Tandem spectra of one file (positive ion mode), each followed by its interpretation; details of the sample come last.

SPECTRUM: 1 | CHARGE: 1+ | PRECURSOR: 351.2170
99.0441 1.00 = C5H7O2+
127.0754 0.70 = C7H11O2+
109.0649 0.67 = C7H9O+
204.1103 0.66
315.1957 0.64 = C20H27O3+ loss of 2 H2O
333.2062 0.62 = C20H29O4+ loss of H2O
205.1224 0.54 = C13H17O2+
203.1066 0.52 = C13H15O2+
123.0804 0.52
135.0805 0.50
Assignment: Composition C20H31O5+; not identified further. Confidence 1.00. RT 7.6 min.

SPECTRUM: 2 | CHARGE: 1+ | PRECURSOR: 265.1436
205.1225 1.00 = C13H17O2+ loss of C2H4O2
191.0891 0.85
247.1326 0.72 = C15H19O3+ loss of H2O
163.0577 0.61
219.1200 0.39
187.1118 0.39 = C13H15O+ loss of C2H6O3
109.0649 0.37 = C7H9O+
229.1228 0.35 = C15H17O2+ loss of 2 H2O
121.1012 0.33
99.0441 0.29 = C5H7O2+
Assignment: Composition C15H21O4+; not identified further. Confidence 1.00. RT 7.7 min.

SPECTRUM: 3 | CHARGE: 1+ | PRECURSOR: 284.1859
249.1488 1.00 = C15H21O3+ loss of H2O + NH3
183.1017 0.90 = C10H15O3+
267.1595 0.74 = C15H23O4+ loss of NH3
163.0755 0.70
231.1383 0.59 = C15H19O2+ loss of 2 H2O + NH3
121.1013 0.31
165.0912 0.30 = C10H13O2+
99.0442 0.28 = C5H7O2+
189.1275 0.23 = C13H17O+ loss of C2H9NO3
191.1068 0.19 = C12H15O2+ loss of C3H11NO2
Assignment: Likely formula C15H22O4 ([M+NH4]+, ion C15H26NO4+). Confidence 0.95. RT 7.7 min.

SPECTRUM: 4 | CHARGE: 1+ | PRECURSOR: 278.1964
99.0441 1.00 = C5H7O2+
143.0704 0.98 = C7H11O3+
89.0598 0.16 = C4H9O2+
163.1329 0.15 = C8H19O3+
145.1223 0.12 = C8H17O2+
107.0703 0.05 = C4H11O3+
261.1705 0.03
101.0961 0.01
261.1138 0.01
Assignment: Likely formula C13H24O5 ([M+NH4]+, ion C13H28NO5+). Confidence 0.99. RT 7.7 min.
Candidates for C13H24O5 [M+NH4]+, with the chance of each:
- 40% 2-(2-butoxyethoxy)ethyl 4-oxopentanoate, CCCCOCCOCCOC(=O)CCC(C)=O
- 60% none of these

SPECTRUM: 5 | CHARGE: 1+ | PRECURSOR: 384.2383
349.2013 1.00 = C20H29O5+ loss of H2O + NH3
331.1905 0.82 = C20H27O4+ loss of 2 H2O + NH3
183.1018 0.77 = C10H15O3+
99.0441 0.55 = C5H7O2+
165.0911 0.51 = C10H13O2+
123.0805 0.32
367.2129 0.30 = C20H31O6+ loss of NH3
107.0856 0.29 = C8H11+
109.0649 0.29 = C7H9O+
313.1797 0.27 = C20H25O3+ loss of H9NO3
Assignment: Likely formula C20H30O6 ([M+NH4]+, ion C20H34NO6+). Confidence 0.96. RT 7.7 min.

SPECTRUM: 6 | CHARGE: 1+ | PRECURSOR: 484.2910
183.1018 1.00 = C10H15O3+
267.1594 0.73 = C15H23O4+
165.0912 0.41 = C10H13O2+
209.1173 0.34 = C12H17O3+
99.0442 0.33 = C5H7O2+
431.2448 0.28
109.0649 0.23 = C7H9O+
167.1069 0.23 = C10H15O2+
449.2593 0.21
123.0805 0.19
Assignment: Likely formula C25H38O8 ([M+NH4]+, ion C25H42NO8+). Confidence 0.97. RT 7.7 min.

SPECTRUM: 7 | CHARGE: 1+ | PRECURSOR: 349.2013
183.1017 1.00 = C10H15O3+
165.0911 0.52 = C10H13O2+
331.1906 0.42 = C20H27O4+ loss of H2O
99.0441 0.34 = C5H7O2+
349.2009 0.31 = C20H29O5+ precursor
123.0805 0.26
313.1800 0.26 = C20H25O3+ loss of 2 H2O
145.1012 0.23
109.0649 0.23 = C7H9O+
167.1068 0.20 = C10H15O2+
Assignment: Composition C20H29O5+; not identified further. Confidence 0.99. RT 7.7 min.

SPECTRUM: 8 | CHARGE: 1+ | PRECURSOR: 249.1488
249.1487 1.00 = C15H21O3+ precursor
231.1382 0.94 = C15H19O2+ loss of H2O
189.1275 0.63 = C13H17O+ loss of C2H4O2
99.0441 0.52 = C5H7O2+
213.1276 0.52 = C15H17O+ loss of 2 H2O
173.0963 0.45 = C12H13O+ loss of C3H8O2
171.1170 0.37 = C13H15+ loss of C2H6O3
145.1013 0.35
203.1432 0.34 = C14H19O+ loss of CH2O2
121.0649 0.33 = C8H9O+
Assignment: Composition C15H21O3+; not identified further. Likely class: Prenol lipids. Confidence 1.00. RT 7.7 min.

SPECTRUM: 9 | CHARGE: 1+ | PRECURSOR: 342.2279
307.1902 1.00 = C18H27O4+ loss of H2O + NH3
289.1799 0.84 = C18H25O3+ loss of 2 H2O + NH3
325.2005 0.49 = C18H29O5+ loss of NH3
271.1694 0.40 = C18H23O2+ loss of H9NO3
163.1119 0.31 = C11H15O+
151.1119 0.28 = C10H15O+
99.0441 0.27 = C5H7O2+
167.1069 0.23 = C10H15O2+
109.0649 0.22 = C7H9O+
127.0754 0.22 = C7H11O2+
Assignment: Likely formula C18H28O5 ([M+NH4]+, ion C18H32NO5+). Confidence 0.96. RT 7.7 min.

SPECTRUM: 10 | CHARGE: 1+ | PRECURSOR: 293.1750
183.1018 1.00 = C10H15O3+
165.0912 0.49 = C10H13O2+
147.1170 0.34 = C11H15+
275.1646 0.22 = C17H23O3+ loss of H2O
99.0441 0.22 = C5H7O2+
123.0805 0.21
109.0649 0.18 = C7H9O+
149.0599 0.18 = C9H9O2+
293.1746 0.17 = C17H25O4+ precursor
101.0598 0.15 = C5H9O2+
Assignment: Composition C17H25O4+; not identified further. Confidence 0.98. RT 7.7 min.

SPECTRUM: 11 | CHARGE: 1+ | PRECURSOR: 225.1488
121.0648 1.00 = C8H9O+
109.1012 0.77 = C8H13+
151.1118 0.74 = C10H15O+ loss of C3H6O2
93.0700 0.52 = C7H9+
97.0649 0.42 = C6H9O+
133.1012 0.38
107.0856 0.35 = C8H11+
149.0598 0.31
81.0701 0.29 = C6H9+
105.0700 0.28 = C8H9+
Assignment: Likely formula C13H20O3 ([M+H]+, ion C13H21O3+). Confidence 0.78. RT 7.7 min.

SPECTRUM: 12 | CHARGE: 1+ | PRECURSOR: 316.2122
267.1594 1.00 = C15H23O4+ loss of CH7NO
263.1645 0.82 = C16H23O3+ loss of 2 H2O + NH3
249.1488 0.69 = C15H21O3+ loss of CH9NO2
281.1751 0.61 = C16H25O4+ loss of H2O + NH3
231.1382 0.60 = C15H19O2+ loss of CH11NO3
99.0442 0.28 = C5H7O2+
189.1275 0.26 = C13H17O+
223.1331 0.25 = C13H19O3+ loss of C3H11NO2
299.1855 0.25 = C16H27O5+ loss of NH3
121.1013 0.24
Assignment: Composition C16H30NO5+; not identified further. Confidence 1.00. RT 7.7 min.

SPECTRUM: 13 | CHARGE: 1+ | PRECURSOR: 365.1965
99.0442 1.00 = C5H7O2+
109.0650 0.75 = C7H9O+
149.0963 0.70
183.1020 0.64 = C10H15O3+
365.1954 0.63 = C20H29O6+ precursor
347.1859 0.59 = C20H27O5+ loss of H2O
165.0912 0.58 = C10H13O2+
123.0805 0.58
107.0857 0.58 = C8H11+
135.0806 0.54
Assignment: Composition C20H29O6+; not identified further. Confidence 1.00. RT 7.8 min.

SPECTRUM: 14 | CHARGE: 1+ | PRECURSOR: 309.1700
273.1497 1.00 = C17H21O3+ loss of 2 H2O
291.1603 0.98 = C17H23O4+ loss of H2O
99.0441 0.92 = C5H7O2+
93.0700 0.79 = C7H9+
107.0856 0.79 = C8H11+
109.0649 0.75 = C7H9O+
95.0856 0.66 = C7H11+
135.0806 0.66
123.0805 0.66
125.0598 0.56 = C7H9O2+
Assignment: Composition C17H25O5+; not identified further. Confidence 1.00. RT 7.8 min.

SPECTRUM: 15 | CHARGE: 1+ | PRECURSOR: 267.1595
231.1383 1.00 = C15H19O2+ loss of 2 H2O
99.0441 0.84 = C5H7O2+
249.1502 0.70
205.1225 0.68 = C13H17O2+ loss of C2H6O2
191.1067 0.50 = C12H15O2+ loss of C3H8O2
85.0649 0.49 = C5H9O+
223.1330 0.48 = C13H19O3+ loss of C2H4O
189.1275 0.45 = C13H17O+ loss of C2H6O3
109.0649 0.37 = C7H9O+
145.1013 0.32
Assignment: Composition C15H23O4+; not identified further. Confidence 1.00. RT 7.8 min.

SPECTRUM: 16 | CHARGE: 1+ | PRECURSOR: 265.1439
121.1012 1.00
205.1224 0.76 = C13H17O2+ loss of C2H4O2
247.1331 0.52 = C15H19O3+ loss of H2O
107.0856 0.35 = C8H11+
93.0700 0.30 = C7H9+
265.1437 0.30 = C15H21O4+ precursor
187.1119 0.29 = C13H15O+ loss of C2H6O3
247.1694 0.28
109.0649 0.27 = C7H9O+
99.0441 0.24 = C5H7O2+
Assignment: Composition C15H21O4+; not identified further. Confidence 1.00. RT 7.8 min.

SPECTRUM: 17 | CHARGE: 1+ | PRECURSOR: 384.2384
349.2014 1.00 = C20H29O5+ loss of H2O + NH3
331.1906 0.95 = C20H27O4+ loss of 2 H2O + NH3
183.1018 0.47 = C10H15O3+
99.0441 0.41 = C5H7O2+
313.1799 0.31 = C20H25O3+ loss of H9NO3
367.2132 0.30
165.0912 0.27 = C10H13O2+
109.0649 0.24 = C7H9O+
167.1069 0.23 = C10H15O2+
123.0805 0.22
Assignment: Likely formula C20H30O6 ([M+NH4]+, ion C20H34NO6+). Confidence 0.95. RT 7.8 min.

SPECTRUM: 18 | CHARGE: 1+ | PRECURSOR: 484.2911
267.1594 1.00 = C15H23O4+
183.1018 0.91 = C10H15O3+
209.1172 0.45 = C12H17O3+
165.0912 0.36 = C10H13O2+
99.0441 0.27 = C5H7O2+
249.1487 0.25 = C15H21O3+
431.2446 0.21
167.1069 0.19 = C10H15O2+
109.0649 0.18 = C7H9O+
449.2584 0.17
Assignment: Likely formula C25H38O8 ([M+NH4]+, ion C25H42NO8+). Confidence 0.97. RT 7.8 min.

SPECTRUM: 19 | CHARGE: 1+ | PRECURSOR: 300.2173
121.1012 1.00
247.1694 0.56 = C16H23O2+ loss of 2 H2O + NH3
265.1799 0.29 = C16H25O3+ loss of H2O + NH3
167.1068 0.16 = C10H15O2+
175.1118 0.11
229.1589 0.10 = C16H21O+ loss of H9NO3
93.0699 0.09 = C7H9+
101.0598 0.08 = C5H9O2+
251.1643 0.08 = C15H23O3+ loss of CH7NO
233.1537 0.07 = C15H21O2+ loss of CH9NO2
Assignment: Composition C16H30NO4+; not identified further. Confidence 1.00. RT 7.8 min.

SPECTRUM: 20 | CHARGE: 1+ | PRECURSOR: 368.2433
333.2068 1.00 = C20H29O4+ loss of H2O + NH3
315.1960 0.67 = C20H27O3+ loss of 2 H2O + NH3
99.0441 0.56 = C5H7O2+
205.1225 0.53 = C13H17O2+
179.1068 0.49 = C11H15O2+
223.1329 0.49 = C13H19O3+
333.1695 0.46
109.0649 0.36 = C7H9O+
145.1013 0.36
315.1592 0.34
Assignment: Likely formula C20H30O5 ([M+NH4]+, ion C20H34NO5+). Confidence 0.94. RT 7.8 min.

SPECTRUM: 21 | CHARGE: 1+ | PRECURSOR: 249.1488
249.1488 1.00 = C15H21O3+ precursor
231.1382 0.90 = C15H19O2+ loss of H2O
99.0442 0.48 = C5H7O2+
189.1276 0.47 = C13H17O+ loss of C2H4O2
191.1068 0.46 = C12H15O2+ loss of C3H6O
107.0856 0.39 = C8H11+
145.1013 0.38
171.1170 0.36 = C13H15+ loss of C2H6O3
173.0963 0.35 = C12H13O+ loss of C3H8O2
213.1278 0.30 = C15H17O+ loss of 2 H2O
Assignment: Composition C15H21O3+; not identified further. Confidence 1.00. RT 7.8 min.

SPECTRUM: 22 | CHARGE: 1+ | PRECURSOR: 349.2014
331.1907 1.00 = C20H27O4+ loss of H2O
99.0441 0.88 = C5H7O2+
183.1019 0.87 = C10H15O3+
349.2007 0.80 = C20H29O5+ precursor
165.0912 0.67 = C10H13O2+
109.0649 0.64 = C7H9O+
313.1801 0.63 = C20H25O3+ loss of 2 H2O
123.0805 0.62
135.0805 0.53
149.0963 0.50
Assignment: Composition C20H29O5+; not identified further. Confidence 0.99. RT 7.8 min.

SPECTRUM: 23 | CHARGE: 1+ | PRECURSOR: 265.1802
121.1013 1.00
247.1334 0.24
93.0700 0.23 = C7H9+
247.1698 0.23 = C16H23O2+ loss of H2O
205.1225 0.21 = C13H17O2+ loss of C3H8O
99.0441 0.17 = C5H7O2+
119.0856 0.16 = C9H11+
107.0856 0.15 = C8H11+
191.0890 0.15
95.0856 0.13 = C7H11+
Assignment: Composition C16H25O3+; not identified further. Confidence 1.00. RT 7.8 min.

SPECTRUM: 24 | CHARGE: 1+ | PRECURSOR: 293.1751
183.1017 1.00 = C10H15O3+
165.0911 0.54 = C10H13O2+
275.1646 0.47 = C17H23O3+ loss of H2O
149.0599 0.46 = C9H9O2+
135.0805 0.42
99.0441 0.41 = C5H7O2+
109.0649 0.37 = C7H9O+
147.1169 0.35 = C11H15+
123.0805 0.33
257.1540 0.33 = C17H21O2+ loss of 2 H2O
Assignment: Composition C17H25O4+; not identified further. Confidence 1.00. RT 7.8 min.

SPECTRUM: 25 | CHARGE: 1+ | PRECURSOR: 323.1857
305.1753 1.00 = C18H25O4+ loss of H2O
287.1646 0.39 = C18H23O3+ loss of 2 H2O
99.0441 0.29 = C5H7O2+
323.1861 0.28 = C18H27O5+ precursor
181.0862 0.28 = C10H13O3+
205.1225 0.24 = C13H17O2+
183.1018 0.24 = C10H15O3+
165.0912 0.23 = C10H13O2+
95.0856 0.22 = C7H11+
111.0805 0.22 = C7H11O+
Assignment: Composition C18H27O5+; not identified further. Confidence 0.98. RT 7.8 min.

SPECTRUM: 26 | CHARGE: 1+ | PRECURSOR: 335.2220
99.0441 1.00 = C5H7O2+
107.0856 0.75 = C8H11+
109.0649 0.74 = C7H9O+
317.2117 0.67 = C20H29O3+ loss of H2O
93.0699 0.67 = C7H9+
123.0805 0.65
317.1747 0.61
133.1013 0.58
95.0856 0.57 = C7H11+
85.0649 0.56 = C5H9O+
Assignment: Likely formula C20H30O4 ([M+H]+, ion C20H31O4+). Confidence 0.72. RT 7.8 min.

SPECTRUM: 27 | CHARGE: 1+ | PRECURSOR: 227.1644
125.0962 1.00 = C8H13O+
191.1431 0.32 = C13H19O+ loss of 2 H2O
209.1526 0.30
227.1622 0.26 = C13H23O3+ precursor
107.0856 0.24 = C8H11+
111.0805 0.20 = C7H11O+
100.1121 0.20
93.0700 0.15 = C7H9+
173.1326 0.14 = C13H17+ loss of 3 H2O
85.0649 0.14 = C5H9O+
Assignment: Likely formula C13H22O3 ([M+H]+, ion C13H23O3+). Confidence 0.95. RT 7.9 min.

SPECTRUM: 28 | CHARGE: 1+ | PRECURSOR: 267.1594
99.0441 1.00 = C5H7O2+
231.1381 1.00 = C15H19O2+ loss of 2 H2O
249.1489 0.92 = C15H21O3+ loss of H2O
191.1066 0.81 = C12H15O2+ loss of C3H8O2
205.1223 0.71 = C13H17O2+ loss of C2H6O2
223.1330 0.54 = C13H19O3+ loss of C2H4O
85.0649 0.43 = C5H9O+
189.1274 0.38 = C13H17O+ loss of C2H6O3
107.0855 0.35 = C8H11+
109.0648 0.27 = C7H9O+
Assignment: Composition C15H23O4+; not identified further. Confidence 1.00. RT 7.9 min.

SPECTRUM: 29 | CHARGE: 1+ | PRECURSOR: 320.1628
249.1487 1.00
183.1017 0.86 = C10H15O3+
303.1367 0.54 = C15H24ClO4+ loss of NH3
231.1382 0.49
285.1269 0.48
99.0441 0.39 = C5H7O2+
121.1013 0.37
191.1068 0.36 = C12H15O2+
109.0649 0.33 = C7H9O+
101.0598 0.31 = C5H9O2+
Assignment: Composition C15H27ClNO4+; not identified further. Confidence 0.91. RT 7.9 min.

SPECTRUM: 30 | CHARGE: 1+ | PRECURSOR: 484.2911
267.1594 1.00 = C15H23O4+
183.1018 0.46 = C10H15O3+
209.1173 0.39 = C12H17O3+
249.1487 0.23 = C15H21O3+
165.0913 0.19 = C10H13O2+
99.0441 0.18 = C5H7O2+
167.1068 0.13 = C10H15O2+
431.2432 0.12 = C25H35O6+ loss of 2 H2O + NH3
449.2568 0.11
109.0649 0.10 = C7H9O+
Assignment: Likely formula C25H38O8 ([M+NH4]+, ion C25H42NO8+). Confidence 0.96. RT 7.9 min.

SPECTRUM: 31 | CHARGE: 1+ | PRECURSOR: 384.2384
192.1384 1.00 = C12H18NO+
193.1418 0.96
119.0493 0.44 = C8H7O+
267.1591 0.37 = C15H23O4+
349.2014 0.36 = C20H29O5+ loss of H2O + NH3
120.0526 0.21
331.1906 0.20 = C20H27O4+ loss of 2 H2O + NH3
209.1172 0.16 = C12H17O3+
205.1224 0.16 = C13H17O2+
99.0441 0.16 = C5H7O2+
Assignment: Composition C20H34NO6+; not identified further. Confidence 0.98. RT 7.9 min.

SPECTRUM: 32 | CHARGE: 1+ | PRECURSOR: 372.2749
319.2262 1.00 = C20H31O3+ loss of 2 H2O + NH3
301.2159 0.67 = C20H29O2+ loss of H9NO3
337.2367 0.59 = C20H33O4+ loss of H2O + NH3
151.1119 0.56 = C10H15O+
179.1068 0.31 = C11H15O2+
107.0856 0.28 = C8H11+
133.1013 0.25
121.1012 0.23
337.2000 0.21
95.0856 0.21 = C7H11+
Assignment: Likely formula C20H34O5 ([M+NH4]+, ion C20H38NO5+). Confidence 0.99. RT 7.9 min.

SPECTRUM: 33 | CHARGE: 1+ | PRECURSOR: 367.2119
99.0441 1.00 = C5H7O2+
205.1225 0.97 = C13H17O2+
267.1591 0.90 = C15H23O4+
349.2029 0.79
223.1329 0.73 = C13H19O3+
209.1170 0.69 = C12H17O3+
109.0649 0.60 = C7H9O+
183.1019 0.59 = C10H15O3+
331.1914 0.58 = C20H27O4+ loss of 2 H2O
123.0806 0.50
Assignment: Composition C20H31O6+; not identified further. Confidence 0.99. RT 7.9 min.

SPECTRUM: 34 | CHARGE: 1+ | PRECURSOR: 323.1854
305.1759 1.00 = C18H25O4+ loss of H2O
194.1259 0.39
130.1591 0.34
193.1225 0.33 = C12H17O2+
287.1650 0.33 = C18H23O3+ loss of 2 H2O
175.1119 0.29 = C12H15O+
176.1152 0.28
131.1626 0.22
147.1169 0.22 = C11H15+
183.1020 0.21 = C10H15O3+
Assignment: Composition C18H27O5+; not identified further. Confidence 1.00. RT 7.9 min.

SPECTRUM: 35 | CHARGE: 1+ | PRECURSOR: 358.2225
291.1594 1.00 = C17H23O4+ loss of CH9NO2
223.1329 0.98 = C13H19O3+
225.1487 0.83 = C13H21O3+
191.1068 0.69 = C12H15O2+
99.0442 0.65 = C5H7O2+
309.1699 0.63 = C17H25O5+ loss of CH7NO
205.1225 0.60
305.1750 0.51 = C18H25O4+ loss of 2 H2O + NH3
323.1855 0.49 = C18H27O5+ loss of H2O + NH3
273.1487 0.46 = C17H21O3+ loss of CH11NO3
Assignment: Likely formula C18H28O6 ([M+NH4]+, ion C18H32NO6+). Confidence 0.97. RT 7.9 min.

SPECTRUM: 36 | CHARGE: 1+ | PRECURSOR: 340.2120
305.1749 1.00 = C18H25O4+ loss of H2O + NH3
323.1855 0.40 = C18H27O5+ loss of NH3
287.1643 0.26 = C18H23O3+ loss of 2 H2O + NH3
269.1537 0.14 = C18H21O2+ loss of H9NO3
183.1017 0.09 = C10H15O3+
259.1693 0.08 = C17H23O2+ loss of CH7NO3
161.0962 0.07 = C11H13O+
245.1538 0.07 = C16H21O2+ loss of C2H9NO3
231.1745 0.07 = C16H23O+
241.1588 0.07 = C17H21O+ loss of CH9NO4
Assignment: Likely formula C18H26O5 ([M+NH4]+, ion C18H30NO5+). Confidence 0.94. RT 8.0 min.

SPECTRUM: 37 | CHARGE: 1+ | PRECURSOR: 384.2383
267.1591 1.00 = C15H23O4+
349.2012 0.46 = C20H29O5+ loss of H2O + NH3
205.1224 0.36 = C13H17O2+
209.1172 0.36 = C12H17O3+
223.1329 0.35 = C13H19O3+
331.1906 0.28 = C20H27O4+ loss of 2 H2O + NH3
99.0441 0.26 = C5H7O2+
367.2121 0.20 = C20H31O6+ loss of NH3
183.1017 0.17 = C10H15O3+
192.1384 0.17 = C12H18NO+
Assignment: Likely formula C20H30O6 ([M+NH4]+, ion C20H34NO6+). Confidence 0.96. RT 8.0 min.

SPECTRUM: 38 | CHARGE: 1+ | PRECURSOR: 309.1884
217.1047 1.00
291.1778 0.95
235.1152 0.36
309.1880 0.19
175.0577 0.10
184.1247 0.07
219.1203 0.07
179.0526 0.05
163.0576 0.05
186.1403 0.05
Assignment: No confident match or formula. RT 8.0 min.

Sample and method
Source given for the study: environmental samples
Mass spectrometer: Q Exactive
Study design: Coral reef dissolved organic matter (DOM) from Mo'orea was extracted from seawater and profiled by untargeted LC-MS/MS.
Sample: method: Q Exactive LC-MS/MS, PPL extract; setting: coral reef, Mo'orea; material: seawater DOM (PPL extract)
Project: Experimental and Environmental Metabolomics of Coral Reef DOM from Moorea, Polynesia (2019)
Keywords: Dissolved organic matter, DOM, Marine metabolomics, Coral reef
